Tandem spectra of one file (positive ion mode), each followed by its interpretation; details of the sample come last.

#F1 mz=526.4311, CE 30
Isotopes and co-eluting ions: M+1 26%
88.112; 23
89.060; 100
133.086; 100
151.044; 12
177.113; 18
229.065; 12
327.200; 28 [C14H31O8+ (loss of C13H29N)]
Result: Composition C27H60NO8+; not identified further. Class: Organooxygen compounds. Estimated probability 0.99. Elutes at 1069 s.

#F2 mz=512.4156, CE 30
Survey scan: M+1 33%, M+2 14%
59.060; 24
88.112; 33
89.059; 100 [C4H9O2+]
133.086; 82 [C6H13O3+]
177.112; 28 [C8H17O4+]
327.202; 29 [C14H31O8+ (loss of C12H27N)]
346.928; 19
441.970; 19
Result: Composition C26H58NO8+; not identified further. Class: Organooxygen compounds. Estimated probability 0.99. Elutes at 1071 s.

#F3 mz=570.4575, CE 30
69.070; 33 [C5H9+]
71.085; 46 [C5H11+]
83.085; 56 [C6H11+]
85.101; 34 [C6H13+]
89.060; 27 [C4H9O2+]
97.101; 100 [C7H13+]
111.117; 70 [C8H15+]
125.132; 39 [C9H17+]
133.086; 28 [C6H13O3+]
139.148; 12 [C10H19+]
Result: Likely formula C29H60O9 ([M+NH4]+, ion C29H64NO9+). Class: Organooxygen compounds. Estimated probability 0.93. Elutes at 1074 s.

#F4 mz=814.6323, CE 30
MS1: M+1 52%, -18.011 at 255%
86.097; 3
184.073; 100 [C5H15NO4P+]
673.612; 23 [C44H81O4+ (loss of C2H8NO4P)]
Result: Composition C46H89NO8P+; not identified further. Class: Glycerophospholipids. Estimated probability 0.97. Elutes at 1071 s.

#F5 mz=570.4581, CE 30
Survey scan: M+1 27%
88.112; 27
89.059; 100 [C4H9O2+]
113.849; 13
131.942; 13
133.086; 91 [C6H13O3+]
177.113; 42 [C8H17O4+]
371.227; 25 [C16H35O9+ (loss of C13H29N)]
Result: Composition C29H64NO9+; not identified further. Class: Organooxygen compounds. Estimated probability 0.97. Elutes at 1066 s.

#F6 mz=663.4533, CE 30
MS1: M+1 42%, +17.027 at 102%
189.004; 3
383.144; 4
439.204; 31 [C26H32O4P+]
495.265; 100 [C30H40O4P+ (loss of C12H24)]
495.359; 4
496.270; 8
551.327; 68 [C34H48O4P+ (loss of C8H16)]
607.389; 22 [C38H56O4P+ (loss of C4H8)]
663.456; 5 [precursor]
Result: Level 2: Tris(2,4-di-tert-butylphenyl)phosphate | C42H63O4P | [M+H]+ | CC(C)(C)c1ccc(OP(=O)(Oc2ccc(C(C)(C)C)cc2C(C)(C)C)Oc2ccc(C(C)(C)C)cc2C(C)(C)C)c(C(C)(C)C)c1. Class: Organic phosphoric acids and derivatives. Elutes at 1079 s.

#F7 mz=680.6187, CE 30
81.070; 8 [C6H9+]
95.085; 14 [C7H11+]
97.101; 6 [C7H13+]
109.101; 6 [C8H13+]
121.101; 6 [C9H13+]
123.117; 5 [C9H15+]
135.117; 6 [C10H15+]
265.252; 12 [C18H33O+]
381.300; 100 [C23H41O4+]
603.531; 17
Result: Ion formula probably C42H82NO5+. Elutes at 1069 s.

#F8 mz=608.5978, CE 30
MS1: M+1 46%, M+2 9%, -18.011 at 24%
238.253; 10 [C16H32N+]
250.253; 100 [C17H32N+]
251.257; 4
268.263; 16 [C17H34NO+]
590.586; 5 [C39H76NO2+ (loss of H2O)]
Result: Likely formula C39H77NO3 ([M+H]+, ion C39H78NO3+). Class: Sphingolipids. Estimated probability 1.00. Elutes at 1072 s.

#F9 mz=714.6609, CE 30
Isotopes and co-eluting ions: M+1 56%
80.884; 32
83.085; 63 [C6H11+]
85.101; 56 [C6H13+]
97.101; 100 [C7H13+]
111.117; 86 [C8H15+]
125.132; 50 [C9H17+]
Result: Ion C43H88NO6+; neutral C43H84O6, RDBE 2; structure open. Elutes at 1071 s.

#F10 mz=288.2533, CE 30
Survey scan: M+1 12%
88.076; 44 [C4H10NO+]
106.086; 100 [C4H12NO2+ (loss of C12H22O)]
156.125; 11
227.201; 23 [C14H27O2+ (loss of C2H7NO)]
288.252; 21 [precursor]
Result: [M+H]+ of C16H33NO3: Lauryl diethanolamide, CCCCCCCCCCCC(=O)N(CCO)CCO, or an isomer much like it. Class: Fatty Acyls. Estimated probability 0.99. Elutes at 1075 s.
Structure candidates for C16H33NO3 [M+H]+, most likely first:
Lauryl diethanolamide, CCCCCCCCCCCC(=O)N(CCO)CCO: 0.16
none of these: 0.84

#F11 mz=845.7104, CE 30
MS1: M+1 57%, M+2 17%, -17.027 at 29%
184.073; 100 [C5H15NO4P+]
185.077; 18
186.077; 6
Result: Composition C48H98N2O7P+; not identified further. Estimated probability 0.98. Elutes at 1067 s.

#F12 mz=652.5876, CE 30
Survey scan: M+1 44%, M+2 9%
95.085; 19 [C7H11+]
97.101; 20 [C7H13+]
250.253; 47 [C17H32N+]
251.235; 25
268.263; 100 [C17H34NO+]
286.274; 56 [C17H36NO2+]
339.289; 70 [C21H39O3+]
353.305; 65 [C22H41O3+]
617.551; 87
634.612; 49
Result: Composition C40H78NO5+; not identified further. Class: Glycerolipids. Estimated probability 1.00. Elutes at 1075 s.

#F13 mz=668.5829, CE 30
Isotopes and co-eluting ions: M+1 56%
85.065; 27 [C5H9O+]
137.826; 22
148.900; 17
156.837; 18
383.314; 71 [C23H43O4+]
409.330; 100 [C25H45O4+]
549.488; 57 [C35H65O4+ (loss of C5H13NO2)]
Result: Composition C40H78NO6+; not identified further. Class: Glycerolipids. Estimated probability 0.98. Elutes at 1071 s.

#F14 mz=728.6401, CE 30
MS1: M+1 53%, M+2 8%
79.103; 7
83.049; 22 [C5H7O+]
85.065; 16 [C5H9O+]
91.924; 5
95.049; 10 [C6H7O+]
97.101; 8 [C7H13+]
112.140; 7
113.059; 100 [C6H9O2+]
173.080; 32 [C8H13O4+]
501.455; 5
Result: Likely formula C43H82O7 ([M+NH4]+, ion C43H86NO7+). Estimated probability 0.73. Elutes at 1074 s.

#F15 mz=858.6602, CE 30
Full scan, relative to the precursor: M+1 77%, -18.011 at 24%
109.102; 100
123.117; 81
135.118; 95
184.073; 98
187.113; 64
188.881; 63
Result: Not annotated. Elutes at 1077 s.

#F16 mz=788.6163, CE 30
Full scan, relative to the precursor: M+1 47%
83.086; 5 [C6H11+]
85.101; 3
88.112; 5 [C5H14N+]
95.085; 8 [C7H11+]
97.101; 6 [C7H13+]
109.101; 5 [C8H13+]
184.073; 10 [C5H15NO4P+]
265.254; 4
647.597; 100 [C42H79O4+ (loss of C2H8NO4P)]
648.603; 8
Result: Composition C44H87NO8P+; not identified further. Class: Glycerophospholipids. Estimated probability 1.00. Elutes at 1067 s.

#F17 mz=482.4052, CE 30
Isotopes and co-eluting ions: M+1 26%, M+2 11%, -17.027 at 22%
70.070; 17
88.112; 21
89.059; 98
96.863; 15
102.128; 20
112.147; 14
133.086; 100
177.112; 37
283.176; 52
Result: Composition C25H56NO7+; not identified further. Class: Organooxygen compounds. Estimated probability 0.98. Elutes at 1077 s.

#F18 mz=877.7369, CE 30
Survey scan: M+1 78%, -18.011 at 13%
184.073; 100 [C5H15NO4P+]
Result: Composition C49H102N2O8P+; not identified further. Estimated probability 0.97. Elutes at 1074 s.

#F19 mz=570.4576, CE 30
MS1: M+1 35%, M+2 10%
88.112; 30
89.059; 100 [C4H9O2+]
133.086; 81 [C6H13O3+]
177.112; 31 [C8H17O4+]
360.122; 11
371.228; 38 [C16H35O9+ (loss of C13H29N)]
Result: Composition C29H64NO9+; not identified further. Class: Organooxygen compounds. Estimated probability 0.97. Elutes at 1080 s.

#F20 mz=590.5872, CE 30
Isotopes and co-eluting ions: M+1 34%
236.238; 3
238.253; 15 [C16H32N+]
250.253; 100 [C17H32N+]
251.257; 3
268.263; 20 [C17H34NO+]
590.587; 5 [precursor]
Result: Composition C39H76NO2+; not identified further. Class: Sphingolipids. Estimated probability 1.00. Elutes at 1072 s.

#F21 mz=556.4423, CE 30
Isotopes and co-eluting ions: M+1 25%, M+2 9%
59.060; 25
88.112; 37
89.060; 91 [C4H9O2+]
133.086; 100 [C6H13O3+]
144.107; 15
177.112; 23 [C8H17O4+]
199.067; 17
371.221; 18
481.998; 16
518.466; 15
Result: Composition C28H62NO9+; not identified further. Estimated probability 0.97. Elutes at 1076 s.

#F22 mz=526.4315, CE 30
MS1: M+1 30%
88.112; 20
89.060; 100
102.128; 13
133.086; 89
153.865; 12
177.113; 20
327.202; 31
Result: Composition C27H60NO8+; not identified further. Class: Organooxygen compounds. Estimated probability 0.99. Elutes at 1075 s.

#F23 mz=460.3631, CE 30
59.060; 45
88.112; 55
102.128; 17
119.086; 63 [C9H11+]
140.907; 17
142.893; 15
159.065; 100 [C7H11O4+]
286.731; 19
383.316; 29 [C23H43O4+ (loss of C2H7NO2)]
400.775; 16
Result: Composition C25H50NO6+; not identified further. Class: Glycerolipids. Estimated probability 0.97. Elutes at 1077 s.

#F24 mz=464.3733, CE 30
56.022; 11
74.096; 100 [C4H12N+]
88.112; 39 [C5H14N+]
99.045; 12 [C5H7O2+]
Result: Composition C28H50NO4+; not identified further. Estimated probability 0.91. Elutes at 1079 s.

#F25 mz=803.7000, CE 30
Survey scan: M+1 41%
184.073; 100 [C5H15NO4P+]
Result: sphingomyelin; SM 41:0;O2; C46H95N2O6P; [M+H]+. Elutes at 1073 s.

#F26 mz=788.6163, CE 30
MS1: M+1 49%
83.085; 4 [C6H11+]
95.085; 8 [C7H11+]
97.101; 5 [C7H13+]
109.101; 6 [C8H13+]
135.117; 3
647.597; 100 [C42H79O4+ (loss of C2H8NO4P)]
648.600; 8
Result: Fragments are those of a phosphatidylethanolamine. Mass fits PE 39:1, C44H86NO8P, as [M+H]+. Only the total of carbons and double bonds is known. Elutes at 1073 s.

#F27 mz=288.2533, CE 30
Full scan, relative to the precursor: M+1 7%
79.944; 14
88.076; 38 [C4H10NO+]
106.086; 100 [C4H12NO2+ (loss of C12H22O)]
227.201; 30
Result: [M+H]+ of C16H33NO3: Lauryl diethanolamide, CCCCCCCCCCCC(=O)N(CCO)CCO, or an isomer much like it. Class: Fatty Acyls. Estimated probability 0.99. Elutes at 1069 s.
Structure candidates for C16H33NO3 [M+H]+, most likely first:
Lauryl diethanolamide, CCCCCCCCCCCC(=O)N(CCO)CCO: 0.16
none of these: 0.84

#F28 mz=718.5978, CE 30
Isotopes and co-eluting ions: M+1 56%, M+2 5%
85.065; 24 [C5H9O+]
93.070; 23 [C7H9+]
95.085; 20 [C7H11+]
159.101; 29 [C8H15O3+]
163.149; 32
243.210; 22 [C18H27+]
339.288; 21 [C21H39O3+]
419.315; 65 [C26H43O4+]
423.346; 100 [C26H47O4+]
599.505; 38 [C42H65NO+•]
Result: Composition C44H80NO6+; not identified further. Class: Glycerolipids. Estimated probability 0.99. Elutes at 1067 s.

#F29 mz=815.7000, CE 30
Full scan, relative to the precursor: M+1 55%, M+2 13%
86.096; 3
184.073; 100 [C5H15NO4P+]
674.616; 4
Result: [M+H]+ of SM 42:1;O2, C47H95N2O6P (rule-based lipid annotation). Only the total of carbons and double bonds is known. Elutes at 1076 s.

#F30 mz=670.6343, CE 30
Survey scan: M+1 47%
238.253; 9 [C16H32N+]
250.253; 38 [C17H32N+]
251.235; 13
268.263; 91 [C17H34NO+]
286.274; 36 [C17H36NO2+]
384.384; 7 [C24H50NO2+]
616.603; 6 [C41H78NO2+ (loss of 3 H2O)]
634.613; 28 [C41H80NO3+ (loss of 2 H2O)]
652.623; 100 [C41H82NO4+ (loss of H2O)]
653.628; 10
Result: Likely formula C41H83NO5 ([M+H]+, ion C41H84NO5+). Estimated probability 0.99. Elutes at 1076 s.

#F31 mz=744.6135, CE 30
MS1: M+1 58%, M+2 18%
81.070; 37 [C6H9+]
85.065; 22 [C5H9O+]
93.070; 25 [C7H9+]
95.085; 31 [C7H11+]
109.101; 24 [C8H13+]
121.101; 22 [C9H13+]
197.081; 20 [C10H13O4+]
421.330; 100 [C26H45O4+]
447.347; 91 [C28H47O4+]
625.517; 58 [C41H69O4+ (loss of C5H13NO2)]
Result: Ion formula probably C46H82NO6+. Elutes at 1069 s.

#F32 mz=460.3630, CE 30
88.112; 75
102.128; 79
106.985; 31
119.086; 100 [C9H11+]
135.081; 43 [C9H11O+]
157.959; 28
159.065; 83 [C7H11O4+]
166.007; 28
337.661; 27
383.314; 48 [C23H43O4+ (loss of C2H7NO2)]
Result: Composition C25H50NO6+; not identified further. Estimated probability 0.96. Elutes at 1070 s.

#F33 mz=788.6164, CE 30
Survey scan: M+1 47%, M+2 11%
83.085; 5 [C6H11+]
95.085; 10 [C7H11+]
97.101; 5 [C7H13+]
109.101; 6 [C8H13+]
111.117; 3
121.101; 3
135.117; 3
184.073; 16 [C5H15NO4P+]
647.597; 100 [C42H79O4+ (loss of C2H8NO4P)]
648.601; 9
Result: Composition C44H87NO8P+; not identified further. Class: Glycerophospholipids. Estimated probability 1.00. Elutes at 1079 s.

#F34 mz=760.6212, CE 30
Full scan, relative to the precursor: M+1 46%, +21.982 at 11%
85.101; 42 [C6H13+]
99.117; 6 [C7H15+]
113.133; 3
133.086; 4
184.074; 5 [C5H15NO4P+]
308.295; 5 [C20H38NO+]
354.308; 6
355.312; 3
619.602; 100 [C41H79O3+ (loss of C2H8NO4P)]
620.609; 9
Result: Composition C43H87NO7P+; not identified further. Class: Glycerophospholipids. Estimated probability 0.97. Elutes at 1078 s.

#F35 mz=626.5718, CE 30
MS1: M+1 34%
74.097; 24
83.085; 15 [C6H11+]
95.085; 20 [C7H11+]
109.101; 13 [C8H13+]
214.934; 13
313.274; 17
325.274; 98 [C20H37O3+]
341.305; 100 [C21H41O3+]
591.534; 50 [C38H71O4+ (loss of H2O + NH3)]
608.594; 12
Result: Composition C38H76NO5+; not identified further. Class: Glycerolipids. Estimated probability 1.00. Elutes at 1071 s.

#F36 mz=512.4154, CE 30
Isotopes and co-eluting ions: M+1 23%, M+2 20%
59.060; 24
88.112; 31
89.060; 86 [C4H9O2+]
102.127; 24
133.086; 100 [C6H13O3+]
251.104; 21
256.265; 17
279.941; 18
327.202; 24
Result: Composition C26H58NO8+; not identified further. Class: Organooxygen compounds. Estimated probability 0.96. Elutes at 1079 s.

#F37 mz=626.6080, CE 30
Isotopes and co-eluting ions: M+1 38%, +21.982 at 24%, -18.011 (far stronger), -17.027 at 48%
80.032; 28
313.277; 36
353.305; 35
608.596; 100 [C39H78NO3+ (loss of H2O)]
Result: Composition C39H80NO4+; not identified further. Class: Sphingolipids. Estimated probability 0.94. Elutes at 1068 s.

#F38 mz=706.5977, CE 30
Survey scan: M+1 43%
85.065; 50 [C5H9O+]
95.086; 33 [C7H11+]
121.101; 19 [C9H13+]
383.315; 37 [C23H43O4+]
407.316; 67 [C25H43O4+]
409.331; 70 [C25H45O4+]
421.330; 46 [C26H45O4+]
423.347; 52 [C26H47O4+]
447.347; 38 [C28H47O4+]
587.501; 100 [C38H67O4+ (loss of C5H13NO2)]
Result: Ion formula probably C43H80NO6+. Elutes at 1074 s.

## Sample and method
Source: Caenorhabditis elegans
Instrument: Thermo Orbitrap ID-X Tribrid
Study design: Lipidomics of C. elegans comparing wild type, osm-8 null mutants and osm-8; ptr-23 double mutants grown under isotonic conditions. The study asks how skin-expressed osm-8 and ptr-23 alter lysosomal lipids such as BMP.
Medium: NGM plates with OP50, 51 mM NaCl
Material: whole worms (day 1 adults)
Genotype: wild type
Method: positive mode lipidomics, C18
Time: day 1 adult
Project: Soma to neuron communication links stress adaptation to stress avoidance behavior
